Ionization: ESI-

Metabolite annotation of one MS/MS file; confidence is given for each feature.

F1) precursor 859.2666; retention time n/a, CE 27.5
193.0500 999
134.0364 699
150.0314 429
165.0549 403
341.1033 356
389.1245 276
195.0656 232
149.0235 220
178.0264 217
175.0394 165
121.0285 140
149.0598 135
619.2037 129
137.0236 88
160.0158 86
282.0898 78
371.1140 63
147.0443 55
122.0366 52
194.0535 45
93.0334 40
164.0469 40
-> Likely formula C41H48O20 ([M-H]-, ion C41H47O20-). Estimated probability 0.96.
Peak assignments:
- 619.2037 C30H35O14-
- 389.1245 C20H21O8-
- 371.1140 C20H19O7-
- 341.1033 C19H17O6-
- 195.0656 C10H11O4-
- 193.0500 C10H9O4-
- 178.0264 C9H6O4-•
- 175.0394 C10H7O3-
- 165.0549 C9H9O3-
- 150.0314 C8H6O3-•
- 149.0598 C9H9O2-
- 149.0235 C8H5O3-
- 147.0443 C9H7O2-
- 137.0236 C7H5O3-
- 134.0364 C8H6O2-•
- 121.0285 C7H5O2-

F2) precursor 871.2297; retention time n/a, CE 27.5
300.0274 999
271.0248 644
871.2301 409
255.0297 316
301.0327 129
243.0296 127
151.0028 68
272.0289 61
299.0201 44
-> Likely formula C41H44O21 ([M-H]-, ion C41H43O21-). Estimated probability 0.99.
Peak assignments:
- 871.2301 C41H43O21- (precursor)
- 300.0274 C15H8O7-•
- 243.0296 C13H7O5-

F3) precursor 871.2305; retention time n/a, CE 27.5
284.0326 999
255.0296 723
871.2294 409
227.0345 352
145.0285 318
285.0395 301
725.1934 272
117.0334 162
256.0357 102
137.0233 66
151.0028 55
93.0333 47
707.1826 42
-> Likely formula C41H44O21 ([M-H]-, ion C41H43O21-). Estimated probability 0.98.
Peak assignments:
- 871.2294 C41H43O21- (precursor)
- 725.1934 C32H37O19-
- 707.1826 C32H35O18-
- 285.0395 C15H9O6-
- 284.0326 C15H8O6-•
- 227.0345 C13H7O4-
- 145.0285 C9H5O2-
